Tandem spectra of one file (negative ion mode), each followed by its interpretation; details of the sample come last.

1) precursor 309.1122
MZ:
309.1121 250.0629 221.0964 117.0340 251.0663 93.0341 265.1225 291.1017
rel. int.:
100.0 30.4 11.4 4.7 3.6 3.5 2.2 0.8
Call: Ion formula C19H17O4-; adduct and structure open. Collision energy 30.
Assigned peaks: 309.1121 C19H17O4- precursor; 265.1225 C18H17O2- loss of CO2; 250.0629 C16H10O3-•; 221.0964 C16H13O- loss of C3H4O3; 117.0340 C8H5O-; 93.0341 C6H5O-

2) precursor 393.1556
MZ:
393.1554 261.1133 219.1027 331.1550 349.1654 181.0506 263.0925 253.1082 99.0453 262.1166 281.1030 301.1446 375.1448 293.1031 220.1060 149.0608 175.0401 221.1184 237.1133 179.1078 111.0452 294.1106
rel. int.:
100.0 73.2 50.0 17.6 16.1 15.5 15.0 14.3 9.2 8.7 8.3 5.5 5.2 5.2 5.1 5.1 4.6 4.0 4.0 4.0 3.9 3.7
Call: C20H25O8-; most likely C20H26O8 as [M-H]-. No structure assigned. Collision energy 30.
Assigned peaks: 393.1554 C20H25O8- precursor; 375.1448 C20H23O7- loss of H2O; 349.1654 C19H25O6- loss of CO2; 331.1550 C19H23O5- loss of CH2O3; 301.1446 C18H21O4- loss of C2H4O4; 293.1031 C15H17O6-; 281.1030 C14H17O6-; 263.0925 C14H15O5-; 261.1133 C15H17O4-; 253.1082 C13H17O5-; 237.1133 C13H17O4-; 221.1184 C13H17O3-; 219.1027 C13H15O3-; 181.0506 C9H9O4-; 179.1078 C11H15O2-; 175.0401 C10H7O3-; 149.0608 C9H9O2-; 111.0452 C6H7O2-; 99.0453 C5H7O2-

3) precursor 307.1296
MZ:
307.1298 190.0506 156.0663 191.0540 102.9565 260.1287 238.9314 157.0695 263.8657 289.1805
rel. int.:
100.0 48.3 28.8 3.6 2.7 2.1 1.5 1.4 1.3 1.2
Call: C15H19N2O5-; most likely C15H20N2O5 as [M-H]-. No structure assigned. Class: Carboxylic acids and derivatives. Collision energy 10.
Chance of each structure for C15H20N2O5 [M-H]-: CC(C)C(NC(=O)NC(Cc1ccccc1)C(=O)O)C(=O)O (in silico), p=0.11; other, p=0.89
Assigned peaks: 307.1298 C15H19N2O5- precursor; 190.0506 C10H8NO3-; 156.0663 C7H10NO3-

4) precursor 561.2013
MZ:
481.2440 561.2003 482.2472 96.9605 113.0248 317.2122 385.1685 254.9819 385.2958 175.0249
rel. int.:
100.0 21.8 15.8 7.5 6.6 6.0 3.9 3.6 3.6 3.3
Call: C25H37O12S-; most likely C25H38O12S as [M-H]-. No structure assigned. Collision energy 30.
Assigned peaks: 561.2003 C25H37O12S- precursor; 481.2440 C25H37O9- loss of SO3; 317.2122 C20H29O3-; 113.0248 C5H5O3-; 96.9605 HO4S-

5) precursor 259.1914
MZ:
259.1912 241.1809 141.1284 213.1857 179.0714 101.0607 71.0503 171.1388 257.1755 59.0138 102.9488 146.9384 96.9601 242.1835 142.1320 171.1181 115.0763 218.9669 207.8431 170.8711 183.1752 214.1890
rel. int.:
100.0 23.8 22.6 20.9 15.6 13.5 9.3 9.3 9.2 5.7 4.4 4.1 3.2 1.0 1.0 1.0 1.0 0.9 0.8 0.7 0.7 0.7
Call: Ion formula C14H27O4-; adduct and structure open. Class: Fatty Acyls. Collision energy 30.
Assigned peaks: 259.1912 C14H27O4- precursor; 241.1809 C14H25O3- loss of H2O; 213.1857 C13H25O2- loss of CH2O2; 171.1388 C10H19O2- loss of C4H8O2; 171.1181 C13H15- loss of CH12O4; 141.1284 C9H17O-; 115.0763 C6H11O2-; 101.0607 C5H9O2-; 71.0503 C4H7O-; 59.0138 C2H3O2-

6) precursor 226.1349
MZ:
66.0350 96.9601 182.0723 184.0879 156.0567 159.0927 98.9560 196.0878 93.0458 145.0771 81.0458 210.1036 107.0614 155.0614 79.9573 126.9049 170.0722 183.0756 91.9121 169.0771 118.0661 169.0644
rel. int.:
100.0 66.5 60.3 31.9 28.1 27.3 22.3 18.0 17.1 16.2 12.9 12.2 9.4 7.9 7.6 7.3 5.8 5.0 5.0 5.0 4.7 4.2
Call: C14H16N3-; most likely C14H17N3 as [M-H]-. No structure assigned. Collision energy 50.
Assigned peaks: 210.1036 C13H12N3- loss of CH4; 196.0878 C12H10N3- loss of C2H6; 184.0879 C11H10N3- loss of C3H6; 182.0723 C11H8N3- loss of C3H8; 170.0722 C10H8N3- loss of C4H8; 169.0771 C11H9N2- loss of C3H7N; 159.0927 C10H11N2- loss of C4H5N; 156.0567 C9H6N3- loss of C5H10; 155.0614 C10H7N2- loss of C4H9N; 145.0771 C9H9N2- loss of C5H7N; 118.0661 C8H8N-; 107.0614 C6H7N2-; 93.0458 C5H5N2-; 81.0458 C4H5N2-; 66.0350 C4H4N-

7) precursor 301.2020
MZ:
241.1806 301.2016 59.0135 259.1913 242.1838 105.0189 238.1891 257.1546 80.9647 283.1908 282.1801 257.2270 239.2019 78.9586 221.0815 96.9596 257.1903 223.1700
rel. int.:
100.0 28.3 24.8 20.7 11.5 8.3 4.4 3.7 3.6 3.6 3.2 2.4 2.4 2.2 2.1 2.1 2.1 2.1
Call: Ion formula C16H29O5-; adduct and structure open. Collision energy 25.
Assigned peaks: 301.2016 C16H29O5- precursor; 259.1913 C14H27O4- loss of C2H2O; 241.1806 C14H25O3- loss of C2H4O2; 105.0189 C3H5O4-; 59.0135 C2H3O2-

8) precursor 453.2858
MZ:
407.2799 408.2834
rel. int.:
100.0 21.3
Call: Ion formula C25H41O7-; adduct and structure open. Class: Steroids and steroid derivatives. Collision energy 25.
Assigned peaks: 407.2799 C24H39O5- loss of CH2O2

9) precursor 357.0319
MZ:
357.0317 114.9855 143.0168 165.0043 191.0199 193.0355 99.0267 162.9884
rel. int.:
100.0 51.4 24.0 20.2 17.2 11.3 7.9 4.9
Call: Level 4: C11H18O9S2 | [M-H]-. Collision energy 10.
Assigned peaks: 357.0317 C11H17O9S2- precursor; 143.0168 C6H7O2S-; 114.9855 C4H3O2S-; 99.0267 C5H7S-

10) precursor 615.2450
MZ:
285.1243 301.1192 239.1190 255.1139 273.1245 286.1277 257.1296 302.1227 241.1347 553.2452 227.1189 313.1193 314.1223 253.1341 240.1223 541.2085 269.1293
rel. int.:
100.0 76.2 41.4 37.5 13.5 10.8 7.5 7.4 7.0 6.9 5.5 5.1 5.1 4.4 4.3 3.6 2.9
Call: C33H35N4O8-; most likely C33H36N4O8 as [M-H]-. No structure assigned. Class: Tetrapyrroles and derivatives. Collision energy 30.
Assigned peaks: 553.2452 C32H33N4O5- loss of CH2O3; 313.1193 C17H17N2O4-; 301.1192 C16H17N2O4-; 285.1243 C16H17N2O3-; 273.1245 C15H17N2O3-; 257.1296 C15H17N2O2-; 255.1139 C15H15N2O2-; 253.1341 C16H17N2O-; 241.1347 C15H17N2O-; 239.1190 C15H15N2O-; 227.1189 C14H15N2O-

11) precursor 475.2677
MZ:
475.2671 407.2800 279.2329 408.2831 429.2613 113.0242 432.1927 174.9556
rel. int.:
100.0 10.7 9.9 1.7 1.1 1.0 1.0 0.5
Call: Ion formula C25H40NaO7-; adduct and structure open. Another ion of the same compound would help confirm this. Collision energy 20.
Assigned peaks: 475.2671 C25H40NaO7- precursor; 429.2613 C24H38NaO5- loss of CH2O2; 407.2800 C24H39O5- loss of CHNaO2; 279.2329 C18H31O2-; 113.0242 C5H5O3-

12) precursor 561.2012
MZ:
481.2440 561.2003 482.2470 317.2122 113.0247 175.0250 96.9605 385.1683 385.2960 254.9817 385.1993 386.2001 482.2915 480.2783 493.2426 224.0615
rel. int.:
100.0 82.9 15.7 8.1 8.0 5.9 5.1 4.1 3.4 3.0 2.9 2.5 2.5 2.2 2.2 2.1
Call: C25H37O12S-; most likely C25H38O12S as [M-H]-. No structure assigned. Collision energy 25.
Assigned peaks: 561.2003 C25H37O12S- precursor; 481.2440 C25H37O9- loss of SO3; 385.1683 C19H29O6S-; 317.2122 C20H29O3-; 175.0250 C6H7O6-; 113.0247 C5H5O3-; 96.9605 HO4S-

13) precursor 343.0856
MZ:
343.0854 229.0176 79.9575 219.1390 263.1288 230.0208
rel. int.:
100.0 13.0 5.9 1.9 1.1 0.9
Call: Best formula C15H20O7S as [M-H]-; not identified further. Collision energy 25.
Assigned peaks: 343.0854 C15H19O7S- precursor; 263.1288 C15H19O4- loss of SO3; 229.0176 C9H9O5S-; 219.1390 C14H19O2-

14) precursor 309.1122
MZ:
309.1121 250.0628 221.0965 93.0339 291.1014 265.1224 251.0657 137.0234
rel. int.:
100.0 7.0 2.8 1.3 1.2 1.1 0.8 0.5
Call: Ion formula C19H17O4-; adduct and structure open. Collision energy 25.
Assigned peaks: 309.1121 C19H17O4- precursor; 291.1014 C19H15O3- loss of H2O; 265.1224 C18H17O2- loss of CO2; 250.0628 C16H10O3-•; 221.0965 C16H13O- loss of C3H4O3; 137.0234 C7H5O3-; 93.0339 C6H5O-

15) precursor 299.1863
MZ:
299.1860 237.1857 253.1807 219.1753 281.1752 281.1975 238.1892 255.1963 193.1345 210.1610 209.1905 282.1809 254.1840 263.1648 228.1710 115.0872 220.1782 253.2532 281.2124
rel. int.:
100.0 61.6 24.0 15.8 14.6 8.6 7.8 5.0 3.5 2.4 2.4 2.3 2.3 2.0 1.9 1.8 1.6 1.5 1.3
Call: Ion formula C16H27O5-; adduct and structure open. Collision energy 30.
Assigned peaks: 299.1860 C16H27O5- precursor; 281.1752 C16H25O4- loss of H2O; 255.1963 C15H27O3- loss of CO2; 253.1807 C15H25O3- loss of CH2O2; 237.1857 C15H25O2- loss of CH2O3; 219.1753 C15H23O- loss of CH4O4

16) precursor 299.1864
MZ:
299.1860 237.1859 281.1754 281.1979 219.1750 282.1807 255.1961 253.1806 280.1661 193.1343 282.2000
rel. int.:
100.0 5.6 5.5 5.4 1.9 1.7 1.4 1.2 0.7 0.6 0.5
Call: Ion formula C16H27O5-; adduct and structure open. Collision energy 20.
Assigned peaks: 299.1860 C16H27O5- precursor; 281.1754 C16H25O4- loss of H2O; 255.1961 C15H27O3- loss of CO2; 253.1806 C15H25O3- loss of CH2O2; 237.1859 C15H25O2- loss of CH2O3; 219.1750 C15H23O- loss of CH4O4

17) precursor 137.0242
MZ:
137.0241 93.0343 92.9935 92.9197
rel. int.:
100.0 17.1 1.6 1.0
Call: C7H5O3-; most likely C7H6O3 as [M-H]-. No structure assigned. Collision energy 10.
Assigned peaks: 137.0241 C7H5O3- precursor; 93.0343 C6H5O- loss of CO2

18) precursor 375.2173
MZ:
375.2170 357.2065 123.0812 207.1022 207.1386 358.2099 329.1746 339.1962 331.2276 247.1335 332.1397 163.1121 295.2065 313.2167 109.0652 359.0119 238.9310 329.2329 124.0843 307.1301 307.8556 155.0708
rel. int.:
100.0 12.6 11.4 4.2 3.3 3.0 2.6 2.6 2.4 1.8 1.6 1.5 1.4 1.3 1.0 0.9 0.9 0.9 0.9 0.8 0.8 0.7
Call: C22H31O5-; most likely C22H32O5 as [M-H]-. No structure assigned. Collision energy 10.
Assigned peaks: 375.2170 C22H31O5- precursor; 357.2065 C22H29O4- loss of H2O; 339.1962 C22H27O3- loss of 2 H2O; 331.2276 C21H31O3- loss of CO2; 329.1746 C20H25O4- loss of C2H6O; 313.2167 C21H29O2- loss of CH2O3; 295.2065 C21H27O- loss of CH4O4; 247.1335 C15H19O3-; 207.1386 C13H19O2-; 207.1022 C12H15O3-; 163.1121 C11H15O-; 155.0708 C8H11O3-; 123.0812 C8H11O-; 109.0652 C7H9O-

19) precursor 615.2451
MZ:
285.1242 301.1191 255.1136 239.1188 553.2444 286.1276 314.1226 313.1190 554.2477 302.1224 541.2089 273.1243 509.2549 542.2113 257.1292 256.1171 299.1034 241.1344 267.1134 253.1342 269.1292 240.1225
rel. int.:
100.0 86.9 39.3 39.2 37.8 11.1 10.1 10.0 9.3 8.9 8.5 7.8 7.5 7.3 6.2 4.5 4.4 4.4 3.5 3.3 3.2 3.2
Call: C33H35N4O8-; most likely C33H36N4O8 as [M-H]-. No structure assigned. Class: Tetrapyrroles and derivatives. Collision energy 25.
Assigned peaks: 553.2444 C32H33N4O5- loss of CH2O3; 541.2089 C30H29N4O6- loss of C3H6O2; 509.2549 C31H33N4O3-; 314.1226 C12H18N4O6-•; 313.1190 C17H17N2O4-; 301.1191 C16H17N2O4-; 299.1034 C16H15N2O4-; 285.1242 C16H17N2O3-; 273.1243 C15H17N2O3-; 257.1292 C15H17N2O2-; 255.1136 C15H15N2O2-; 241.1344 C15H17N2O-; 239.1188 C15H15N2O-

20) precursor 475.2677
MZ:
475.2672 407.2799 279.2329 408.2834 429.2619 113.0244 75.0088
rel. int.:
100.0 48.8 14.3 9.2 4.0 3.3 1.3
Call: Ion formula C25H40NaO7-; adduct and structure open. Another ion of the same compound would help confirm this. Collision energy 25.
Assigned peaks: 475.2672 C25H40NaO7- precursor; 429.2619 C24H38NaO5- loss of CH2O2; 407.2799 C24H39O5- loss of CHNaO2; 279.2329 C18H31O2-; 113.0244 C5H5O3-

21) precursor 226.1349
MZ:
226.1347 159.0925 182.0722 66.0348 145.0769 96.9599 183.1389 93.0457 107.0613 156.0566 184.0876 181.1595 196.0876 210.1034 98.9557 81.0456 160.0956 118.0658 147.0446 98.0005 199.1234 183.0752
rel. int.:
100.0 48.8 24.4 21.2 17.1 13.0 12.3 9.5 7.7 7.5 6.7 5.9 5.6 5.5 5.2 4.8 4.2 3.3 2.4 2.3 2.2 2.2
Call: C14H16N3-; most likely C14H17N3 as [M-H]-. No structure assigned. Collision energy 30.
Assigned peaks: 226.1347 C14H16N3- precursor; 210.1034 C13H12N3- loss of CH4; 199.1234 C13H15N2- loss of HCN; 196.0876 C12H10N3- loss of C2H6; 184.0876 C11H10N3- loss of C3H6; 182.0722 C11H8N3- loss of C3H8; 159.0925 C10H11N2- loss of C4H5N; 156.0566 C9H6N3- loss of C5H10; 145.0769 C9H9N2- loss of C5H7N; 118.0658 C8H8N-; 107.0613 C6H7N2-; 93.0457 C5H5N2-; 81.0456 C4H5N2-; 66.0348 C4H4N-

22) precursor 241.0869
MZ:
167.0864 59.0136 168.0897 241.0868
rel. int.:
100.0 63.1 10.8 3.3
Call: Ion formula C15H13O3-; adduct and structure open. Class: Benzene and substituted derivatives. Collision energy 30.
Assigned peaks: 241.0868 C15H13O3- precursor; 167.0864 C13H11- loss of C2H2O3; 59.0136 C2H3O2-

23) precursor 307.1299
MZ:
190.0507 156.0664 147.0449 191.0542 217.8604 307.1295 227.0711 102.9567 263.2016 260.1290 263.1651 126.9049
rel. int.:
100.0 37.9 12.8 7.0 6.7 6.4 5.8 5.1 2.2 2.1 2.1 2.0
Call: C15H19N2O5-; most likely C15H20N2O5 as [M-H]-. No structure assigned. Class: Carboxylic acids and derivatives. Collision energy 20.
Chance of each structure for C15H20N2O5 [M-H]-: CC(C)C(NC(=O)NC(Cc1ccccc1)C(=O)O)C(=O)O (in silico), p=0.11; other, p=0.89
Assigned peaks: 307.1295 C15H19N2O5- precursor; 227.0711 C14H11O3- loss of CH8N2O2; 190.0507 C10H8NO3-; 156.0664 C7H10NO3-; 147.0449 C9H7O2-

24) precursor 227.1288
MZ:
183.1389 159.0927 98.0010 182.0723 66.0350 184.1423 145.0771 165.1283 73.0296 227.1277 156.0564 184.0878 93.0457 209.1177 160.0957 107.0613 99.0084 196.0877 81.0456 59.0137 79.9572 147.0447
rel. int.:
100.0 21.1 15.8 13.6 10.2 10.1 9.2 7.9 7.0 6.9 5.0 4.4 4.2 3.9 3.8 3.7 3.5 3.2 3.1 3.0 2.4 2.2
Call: C12H19O4-; most likely C12H20O4 as [M-H]-. No structure assigned. Class: Fatty Acyls. Collision energy 30.
Assigned peaks: 227.1277 C12H19O4- precursor; 183.1389 C11H19O2- loss of CO2; 165.1283 C11H17O- loss of CH2O3; 98.0010 C4H2O3-•; 73.0296 C3H5O2-

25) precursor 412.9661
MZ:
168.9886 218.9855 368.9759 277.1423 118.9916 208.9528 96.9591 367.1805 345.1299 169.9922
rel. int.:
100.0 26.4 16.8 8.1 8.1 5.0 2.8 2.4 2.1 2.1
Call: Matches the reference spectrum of Perfluorooctanoic acid. Formula C8HF15O2, ion [M-H]-, structure C(F)(F)(C(=O)O)C(F)(F)C(F)(F)C(F)(F)C(F)(F)C(F)(F)C(F)(F)F. Collision energy 25.

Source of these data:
Organism listed for the study: Homo sapiens
Dataset: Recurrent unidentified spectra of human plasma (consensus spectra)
